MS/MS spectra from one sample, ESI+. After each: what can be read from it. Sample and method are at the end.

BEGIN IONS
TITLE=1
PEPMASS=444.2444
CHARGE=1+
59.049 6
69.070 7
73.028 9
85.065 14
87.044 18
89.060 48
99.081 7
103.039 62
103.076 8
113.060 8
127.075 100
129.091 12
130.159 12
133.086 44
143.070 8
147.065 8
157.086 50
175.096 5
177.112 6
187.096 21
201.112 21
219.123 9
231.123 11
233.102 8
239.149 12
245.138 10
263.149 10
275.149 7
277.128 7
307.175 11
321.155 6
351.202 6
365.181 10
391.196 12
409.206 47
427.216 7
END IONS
The ion is C18H38NO11+. Estimated probability 0.98. It comes off at 3.7 min.
Fragment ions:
m/z 409.206 C18H33O10+ (loss of H2O + NH3)
m/z 391.196 C18H31O9+ (loss of 2 H2O + NH3)
m/z 365.181 C16H29O9+ (loss of C2H9NO2)
m/z 351.202 C16H31O8+ (loss of C2H7NO3)
m/z 307.175 C14H27O7+ (loss of C4H11NO4)
m/z 263.149 C12H23O6+ (loss of C6H15NO5)
m/z 239.149 C10H23O6+
m/z 233.102 C10H17O6+
m/z 231.123 C11H19O5+
m/z 219.123 C10H19O5+
m/z 201.112 C10H17O4+
m/z 187.096 C9H15O4+
m/z 177.112 C8H17O4+
m/z 175.096 C8H15O4+
m/z 157.086 C8H13O3+
m/z 147.065 C6H11O4+
m/z 143.070 C7H11O3+
m/z 133.086 C6H13O3+
m/z 129.091 C7H13O2+
m/z 127.075 C7H11O2+
m/z 113.060 C6H9O2+
m/z 103.076 C5H11O2+
m/z 103.039 C4H7O3+
m/z 99.081 C6H11O+
m/z 89.060 C4H9O2+
m/z 87.044 C4H7O2+
m/z 85.065 C5H9O+
m/z 73.028 C3H5O2+
m/z 69.070 C5H9+
m/z 59.049 C3H7O+

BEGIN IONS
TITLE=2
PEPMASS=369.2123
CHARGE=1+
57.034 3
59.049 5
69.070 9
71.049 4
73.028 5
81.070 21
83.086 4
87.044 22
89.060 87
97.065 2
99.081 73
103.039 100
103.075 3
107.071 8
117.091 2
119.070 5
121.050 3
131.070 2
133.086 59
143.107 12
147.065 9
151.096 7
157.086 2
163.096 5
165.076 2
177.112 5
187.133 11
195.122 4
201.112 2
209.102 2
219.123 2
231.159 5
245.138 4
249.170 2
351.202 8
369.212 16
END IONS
Likely formula C16H32O9 ([M+H]+, ion C16H33O9+). Estimated probability 0.97. It comes off at 3.7 min.
Fragment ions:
m/z 369.212 C16H33O9+ precursor
m/z 351.202 C16H31O8+ (loss of H2O)
m/z 231.159 C12H23O4+ (loss of C4H10O5)
m/z 187.133 C10H19O3+ (loss of C6H14O6)
m/z 177.112 C8H17O4+ (loss of C8H16O5)
m/z 163.096 C7H15O4+
m/z 151.096 C6H15O4+
m/z 147.065 C6H11O4+
m/z 143.107 C8H15O2+
m/z 133.086 C6H13O3+
m/z 119.070 C5H11O3+
m/z 107.071 C4H11O3+
m/z 103.039 C4H7O3+
m/z 99.081 C6H11O+
m/z 89.060 C4H9O2+
m/z 87.044 C4H7O2+
m/z 81.070 C6H9+
m/z 73.028 C3H5O2+
m/z 69.070 C5H9+
m/z 59.049 C3H7O+

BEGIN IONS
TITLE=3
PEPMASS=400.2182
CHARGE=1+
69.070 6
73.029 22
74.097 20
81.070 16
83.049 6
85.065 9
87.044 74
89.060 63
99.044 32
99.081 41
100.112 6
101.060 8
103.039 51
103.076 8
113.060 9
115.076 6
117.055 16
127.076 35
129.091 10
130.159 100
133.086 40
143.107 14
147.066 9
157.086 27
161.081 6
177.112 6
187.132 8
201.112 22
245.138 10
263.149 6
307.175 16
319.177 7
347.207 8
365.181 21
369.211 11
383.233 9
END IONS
Ion formula probably C16H34NO10+. Estimated probability 0.75. It comes off at 3.7 min.
Fragment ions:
m/z 365.181 C16H29O9+ (loss of H2O + NH3)
m/z 307.175 C14H27O7+ (loss of C2H7NO3)
m/z 263.149 C12H23O6+ (loss of C4H11NO4)
m/z 201.112 C10H17O4+ (loss of C6H17NO6)
m/z 187.132 C10H19O3+
m/z 177.112 C8H17O4+
m/z 161.081 C7H13O4+
m/z 157.086 C8H13O3+
m/z 147.066 C6H11O4+
m/z 143.107 C8H15O2+
m/z 133.086 C6H13O3+
m/z 129.091 C7H13O2+
m/z 127.076 C7H11O2+
m/z 117.055 C5H9O3+
m/z 115.076 C6H11O2+
m/z 113.060 C6H9O2+
m/z 103.076 C5H11O2+
m/z 103.039 C4H7O3+
m/z 101.060 C5H9O2+
m/z 99.081 C6H11O+
m/z 99.044 C5H7O2+
m/z 89.060 C4H9O2+
m/z 87.044 C4H7O2+
m/z 85.065 C5H9O+
m/z 83.049 C5H7O+
m/z 81.070 C6H9+
m/z 73.029 C3H5O2+
m/z 69.070 C5H9+

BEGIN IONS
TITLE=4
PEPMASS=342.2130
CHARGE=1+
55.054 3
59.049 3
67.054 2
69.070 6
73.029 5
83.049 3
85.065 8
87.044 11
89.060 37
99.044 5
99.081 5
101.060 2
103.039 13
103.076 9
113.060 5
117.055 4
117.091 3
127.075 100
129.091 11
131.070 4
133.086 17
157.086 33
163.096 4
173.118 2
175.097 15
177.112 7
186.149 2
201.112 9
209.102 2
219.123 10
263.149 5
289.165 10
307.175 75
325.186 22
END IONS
Likely formula C14H28O8 ([M+NH4]+, ion C14H32NO8+). Estimated probability 0.96. It comes off at 3.4 min.
Ranked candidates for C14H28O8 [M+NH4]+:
21% formylmethyl hexaethylene glycol, O=CCOCCOCCOCCOCCOCCOCCO
79% not listed
Fragment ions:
m/z 325.186 C14H29O8+ (loss of NH3)
m/z 307.175 C14H27O7+ (loss of H2O + NH3)
m/z 289.165 C14H25O6+ (loss of 2 H2O + NH3)
m/z 263.149 C12H23O6+ (loss of C2H9NO2)
m/z 177.112 C8H17O4+ (loss of C6H15NO4)
m/z 175.097 C8H15O4+ (loss of C6H17NO4)
m/z 157.086 C8H13O3+ (loss of C6H19NO5)
m/z 133.086 C6H13O3+
m/z 131.070 C6H11O3+
m/z 129.091 C7H13O2+
m/z 127.075 C7H11O2+
m/z 113.060 C6H9O2+
m/z 103.076 C5H11O2+
m/z 103.039 C4H7O3+
m/z 99.081 C6H11O+
m/z 99.044 C5H7O2+
m/z 89.060 C4H9O2+
m/z 87.044 C4H7O2+
m/z 85.065 C5H9O+
m/z 73.029 C3H5O2+
m/z 69.070 C5H9+

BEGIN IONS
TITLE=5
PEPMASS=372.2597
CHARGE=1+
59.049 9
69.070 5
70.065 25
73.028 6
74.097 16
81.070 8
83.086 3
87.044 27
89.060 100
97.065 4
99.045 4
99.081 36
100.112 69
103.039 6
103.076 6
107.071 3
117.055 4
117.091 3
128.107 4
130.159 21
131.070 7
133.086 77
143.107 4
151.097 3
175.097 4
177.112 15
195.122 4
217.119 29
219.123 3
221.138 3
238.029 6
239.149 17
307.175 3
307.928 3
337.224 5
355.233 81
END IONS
The ion is C16H38NO8+. Estimated probability 1.00. It comes off at 3.5 min.
Fragment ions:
m/z 355.233 C16H35O8+ (loss of NH3)
m/z 337.224 C16H33O7+ (loss of H2O + NH3)
m/z 239.149 C10H23O6+ (loss of C6H15NO2)
m/z 177.112 C8H17O4+ (loss of C8H21NO4)
m/z 175.097 C8H15O4+ (loss of C8H23NO4)
m/z 133.086 C6H13O3+
m/z 131.070 C6H11O3+
m/z 117.055 C5H9O3+
m/z 103.076 C5H11O2+
m/z 103.039 C4H7O3+
m/z 99.081 C6H11O+
m/z 89.060 C4H9O2+
m/z 87.044 C4H7O2+
m/z 81.070 C6H9+
m/z 73.028 C3H5O2+
m/z 69.070 C5H9+
m/z 59.049 C3H7O+

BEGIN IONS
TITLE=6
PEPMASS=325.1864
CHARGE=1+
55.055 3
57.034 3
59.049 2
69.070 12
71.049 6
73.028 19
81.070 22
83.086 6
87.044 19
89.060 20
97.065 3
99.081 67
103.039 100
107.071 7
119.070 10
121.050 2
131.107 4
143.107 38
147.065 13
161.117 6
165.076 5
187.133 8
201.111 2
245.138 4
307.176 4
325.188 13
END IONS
Likely formula C14H28O8 ([M+H]+, ion C14H29O8+). Estimated probability 0.95. It comes off at 3.5 min.
Fragment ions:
m/z 325.188 C14H29O8+ precursor
m/z 187.133 C10H19O3+ (loss of C4H10O5)
m/z 165.076 C6H13O5+ (loss of C8H16O3)
m/z 161.117 C8H17O3+ (loss of C6H12O5)
m/z 147.065 C6H11O4+ (loss of C8H18O4)
m/z 143.107 C8H15O2+ (loss of C6H14O6)
m/z 131.107 C7H15O2+ (loss of C7H14O6)
m/z 119.070 C5H11O3+
m/z 107.071 C4H11O3+
m/z 103.039 C4H7O3+
m/z 99.081 C6H11O+
m/z 89.060 C4H9O2+
m/z 87.044 C4H7O2+
m/z 83.086 C6H11+
m/z 81.070 C6H9+
m/z 73.028 C3H5O2+
m/z 71.049 C4H7O+
m/z 69.070 C5H9+

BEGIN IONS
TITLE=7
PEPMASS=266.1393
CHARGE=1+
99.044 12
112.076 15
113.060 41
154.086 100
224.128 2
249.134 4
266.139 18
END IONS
The ion is C14H20NO4+. Estimated probability 1.00. It comes off at 3.3 min.
Fragment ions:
m/z 266.139 C14H20NO4+ precursor
m/z 154.086 C8H12NO2+ (loss of C6H8O2)
m/z 113.060 C6H9O2+ (loss of C8H11NO2)
m/z 112.076 C6H10NO+ (loss of C8H10O3)
m/z 99.044 C5H7O2+ (loss of C9H13NO2)

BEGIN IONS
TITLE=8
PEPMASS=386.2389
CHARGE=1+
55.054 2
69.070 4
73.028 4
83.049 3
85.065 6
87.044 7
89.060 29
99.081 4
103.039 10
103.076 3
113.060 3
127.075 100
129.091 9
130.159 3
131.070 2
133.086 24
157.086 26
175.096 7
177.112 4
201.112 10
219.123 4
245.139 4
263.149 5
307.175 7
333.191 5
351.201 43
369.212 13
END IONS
Likely formula C16H32O9 ([M+NH4]+, ion C16H36NO9+). Estimated probability 0.98. It comes off at 3.5 min.
Fragment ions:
m/z 369.212 C16H33O9+ (loss of NH3)
m/z 351.201 C16H31O8+ (loss of H2O + NH3)
m/z 333.191 C16H29O7+ (loss of 2 H2O + NH3)
m/z 307.175 C14H27O7+ (loss of C2H9NO2)
m/z 201.112 C10H17O4+ (loss of C6H19NO5)
m/z 175.096 C8H15O4+
m/z 157.086 C8H13O3+
m/z 133.086 C6H13O3+
m/z 129.091 C7H13O2+
m/z 127.075 C7H11O2+
m/z 103.039 C4H7O3+
m/z 99.081 C6H11O+
m/z 89.060 C4H9O2+
m/z 87.044 C4H7O2+
m/z 85.065 C5H9O+
m/z 73.028 C3H5O2+

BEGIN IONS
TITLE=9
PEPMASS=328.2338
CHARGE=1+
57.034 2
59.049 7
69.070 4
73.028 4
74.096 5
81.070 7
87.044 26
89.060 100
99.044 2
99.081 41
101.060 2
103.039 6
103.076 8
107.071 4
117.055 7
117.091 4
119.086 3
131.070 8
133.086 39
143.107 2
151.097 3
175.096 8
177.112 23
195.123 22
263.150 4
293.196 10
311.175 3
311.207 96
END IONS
Likely formula C14H30O7 ([M+NH4]+, ion C14H34NO7+). Estimated probability 0.98. It comes off at 3.3 min.
Ranked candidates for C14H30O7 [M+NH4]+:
30% CCC(CO)(CO)COCCOCCOCCOCCO
3% CC(O)COC(C)COCCOCCOCCOCCO (in silico)
3% CCCOCC(O)COCCOCCOCCOCCO (in silico)
64% not listed
Fragment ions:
m/z 311.207 C14H31O7+ (loss of NH3)
m/z 293.196 C14H29O6+ (loss of H2O + NH3)
m/z 195.123 C8H19O5+ (loss of C6H15NO2)
m/z 177.112 C8H17O4+ (loss of C6H17NO3)
m/z 175.096 C8H15O4+ (loss of C6H19NO3)
m/z 133.086 C6H13O3+ (loss of C8H21NO4)
m/z 131.070 C6H11O3+ (loss of C8H23NO4)
m/z 117.091 C6H13O2+
m/z 117.055 C5H9O3+
m/z 107.071 C4H11O3+
m/z 103.076 C5H11O2+
m/z 103.039 C4H7O3+
m/z 99.081 C6H11O+
m/z 89.060 C4H9O2+
m/z 87.044 C4H7O2+
m/z 81.070 C6H9+
m/z 69.070 C5H9+
m/z 59.049 C3H7O+

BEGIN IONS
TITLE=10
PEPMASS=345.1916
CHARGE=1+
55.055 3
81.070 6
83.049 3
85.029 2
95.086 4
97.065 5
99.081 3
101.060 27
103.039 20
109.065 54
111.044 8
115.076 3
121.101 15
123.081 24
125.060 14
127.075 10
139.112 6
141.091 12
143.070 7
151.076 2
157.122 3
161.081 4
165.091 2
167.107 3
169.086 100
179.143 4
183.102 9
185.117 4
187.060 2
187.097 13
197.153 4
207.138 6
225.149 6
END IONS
Ion formula probably C17H29O7+. Estimated probability 0.89. It comes off at 3.4 min.
Fragment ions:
m/z 225.149 C13H21O3+ (loss of C4H8O4)
m/z 207.138 C13H19O2+ (loss of C4H10O5)
m/z 197.153 C12H21O2+ (loss of C5H8O5)
m/z 187.097 C9H15O4+ (loss of C8H14O3)
m/z 185.117 C10H17O3+ (loss of C7H12O4)
m/z 183.102 C10H15O3+ (loss of C7H14O4)
m/z 179.143 C12H19O+ (loss of C5H10O6)
m/z 169.086 C9H13O3+ (loss of C8H16O4)
m/z 161.081 C7H13O4+ (loss of C10H16O3)
m/z 143.070 C7H11O3+
m/z 141.091 C8H13O2+
m/z 139.112 C9H15O+
m/z 127.075 C7H11O2+
m/z 125.060 C7H9O2+
m/z 123.081 C8H11O+
m/z 121.101 C9H13+
m/z 111.044 C6H7O2+
m/z 109.065 C7H9O+
m/z 103.039 C4H7O3+
m/z 101.060 C5H9O2+
m/z 97.065 C6H9O+
m/z 95.086 C7H11+
m/z 81.070 C6H9+

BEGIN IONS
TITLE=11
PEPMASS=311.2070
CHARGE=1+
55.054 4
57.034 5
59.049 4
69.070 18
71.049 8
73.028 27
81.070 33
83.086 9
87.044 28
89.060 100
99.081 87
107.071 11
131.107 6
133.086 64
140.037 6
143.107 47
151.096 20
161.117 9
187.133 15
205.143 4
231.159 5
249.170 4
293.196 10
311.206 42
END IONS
Likely formula C14H30O7 ([M+H]+, ion C14H31O7+). Estimated probability 0.98. It comes off at 3.5 min.
Ranked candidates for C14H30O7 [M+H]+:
13% CCC(CO)(COCCO)COCCOCCOCCO (in silico)
4% CCC(CO)(CO)COCCOCCOCCOCCO
83% not listed
Fragment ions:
m/z 311.206 C14H31O7+ precursor
m/z 293.196 C14H29O6+ (loss of H2O)
m/z 231.159 C12H23O4+ (loss of C2H8O3)
m/z 161.117 C8H17O3+ (loss of C6H14O4)
m/z 151.096 C6H15O4+ (loss of C8H16O3)
m/z 143.107 C8H15O2+ (loss of C6H16O5)
m/z 133.086 C6H13O3+ (loss of C8H18O4)
m/z 131.107 C7H15O2+ (loss of C7H16O5)
m/z 107.071 C4H11O3+
m/z 99.081 C6H11O+
m/z 89.060 C4H9O2+
m/z 87.044 C4H7O2+
m/z 83.086 C6H11+
m/z 81.070 C6H9+
m/z 73.028 C3H5O2+
m/z 71.049 C4H7O+
m/z 69.070 C5H9+
m/z 57.034 C3H5O+

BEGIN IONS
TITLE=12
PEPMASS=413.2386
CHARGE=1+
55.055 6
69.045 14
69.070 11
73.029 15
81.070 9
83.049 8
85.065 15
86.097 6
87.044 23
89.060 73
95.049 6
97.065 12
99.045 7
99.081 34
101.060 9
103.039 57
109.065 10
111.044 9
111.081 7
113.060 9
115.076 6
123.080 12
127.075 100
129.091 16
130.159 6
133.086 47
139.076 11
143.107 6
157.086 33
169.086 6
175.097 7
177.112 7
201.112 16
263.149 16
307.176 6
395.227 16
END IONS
The ion is C18H37O10+. Estimated probability 0.98. It comes off at 3.7 min.
Fragment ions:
m/z 395.227 C18H35O9+ (loss of H2O)
m/z 307.176 C14H27O7+ (loss of C4H10O3)
m/z 263.149 C12H23O6+ (loss of C6H14O4)
m/z 201.112 C10H17O4+
m/z 177.112 C8H17O4+
m/z 175.097 C8H15O4+
m/z 169.086 C9H13O3+
m/z 157.086 C8H13O3+
m/z 143.107 C8H15O2+
m/z 139.076 C8H11O2+
m/z 133.086 C6H13O3+
m/z 129.091 C7H13O2+
m/z 127.075 C7H11O2+
m/z 123.080 C8H11O+
m/z 115.076 C6H11O2+
m/z 113.060 C6H9O2+
m/z 111.081 C7H11O+
m/z 111.044 C6H7O2+
m/z 109.065 C7H9O+
m/z 103.039 C4H7O3+
m/z 101.060 C5H9O2+
m/z 99.081 C6H11O+
m/z 99.045 C5H7O2+
m/z 97.065 C6H9O+
m/z 95.049 C6H7O+
m/z 89.060 C4H9O2+
m/z 87.044 C4H7O2+
m/z 85.065 C5H9O+
m/z 83.049 C5H7O+
m/z 81.070 C6H9+
m/z 73.029 C3H5O2+
m/z 69.070 C5H9+
m/z 55.055 C4H7+

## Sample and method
Organism listed for the study: Cyanobacteria
MS platform: Q Exactive
Preparation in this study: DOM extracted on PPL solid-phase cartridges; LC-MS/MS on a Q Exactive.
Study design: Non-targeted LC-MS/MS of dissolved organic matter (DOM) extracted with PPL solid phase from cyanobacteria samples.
Material: dissolved organic matter PPL extract
Extract: PPL solid phase extraction
Study: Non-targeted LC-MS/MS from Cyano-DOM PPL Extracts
